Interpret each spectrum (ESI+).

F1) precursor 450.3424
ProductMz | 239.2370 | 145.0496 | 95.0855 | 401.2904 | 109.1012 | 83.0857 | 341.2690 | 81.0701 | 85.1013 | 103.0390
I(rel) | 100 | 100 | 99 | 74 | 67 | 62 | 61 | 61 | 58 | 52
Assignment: Main product ions: 239.2370 C16H31O+, 145.0496 C6H9O4+. Ion C23H48NO7+, likely [M+NH4]+ of C23H44O7; structure open. Confidence 0.98. Eluted at 11.4 min.

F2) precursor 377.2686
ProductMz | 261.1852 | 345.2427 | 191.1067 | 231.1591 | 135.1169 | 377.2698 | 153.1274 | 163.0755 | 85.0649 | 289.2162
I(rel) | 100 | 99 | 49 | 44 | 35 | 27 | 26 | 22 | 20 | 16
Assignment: Main product ions: 345.2427 C22H33O3+, 261.1852 C17H25O2+. Ion formula C23H37O4+; adduct and structure open. Confidence 0.99. Eluted at 11.5 min.

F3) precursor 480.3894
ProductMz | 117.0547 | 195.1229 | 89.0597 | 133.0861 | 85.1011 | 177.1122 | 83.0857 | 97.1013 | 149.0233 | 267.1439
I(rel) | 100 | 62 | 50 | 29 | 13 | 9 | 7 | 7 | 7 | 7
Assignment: Fragment formulas: 195.1229 C8H19O5+, 117.0547 C5H9O3+, 85.1011 C6H13+, 83.0857 C6H11+. Ion C25H54NO7+, likely [M+NH4]+ of C25H50O7; structure open. Confidence 0.95. Eluted at 11.6 min.

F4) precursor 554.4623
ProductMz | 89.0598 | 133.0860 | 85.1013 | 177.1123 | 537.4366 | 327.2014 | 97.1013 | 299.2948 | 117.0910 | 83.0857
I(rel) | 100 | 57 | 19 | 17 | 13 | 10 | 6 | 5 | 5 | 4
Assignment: Peaks explained: 537.4366 C29H61O8+, 327.2014 C14H31O8+, 85.1013 C6H13+. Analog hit: Polidocanol | CCCCCCCCCCCCOCCOCCOCCOCCOCCOCCOCCOCCOCCO | [M+NH4]+ | delta -46.0055 | -CH2O2. That gives C29H60O8 ([M+NH4]+). The link is tentative. Eluted at 11.6 min.

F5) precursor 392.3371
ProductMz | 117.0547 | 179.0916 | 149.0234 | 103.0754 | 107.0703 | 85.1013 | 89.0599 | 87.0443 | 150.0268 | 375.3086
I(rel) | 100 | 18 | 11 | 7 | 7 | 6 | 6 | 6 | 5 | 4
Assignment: Ion C21H46NO5+, likely [M+NH4]+ of C21H42O5; structure open. Confidence 0.87. Eluted at 11.6 min.
Possible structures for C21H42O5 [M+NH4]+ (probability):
CCCCCCCCCCCCCCOCCOCCOCC(=O)OC (in silico) (0.17)
not listed (0.83)

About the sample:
Source given for the study: environmental samples
Acquired on: Q Exactive
Study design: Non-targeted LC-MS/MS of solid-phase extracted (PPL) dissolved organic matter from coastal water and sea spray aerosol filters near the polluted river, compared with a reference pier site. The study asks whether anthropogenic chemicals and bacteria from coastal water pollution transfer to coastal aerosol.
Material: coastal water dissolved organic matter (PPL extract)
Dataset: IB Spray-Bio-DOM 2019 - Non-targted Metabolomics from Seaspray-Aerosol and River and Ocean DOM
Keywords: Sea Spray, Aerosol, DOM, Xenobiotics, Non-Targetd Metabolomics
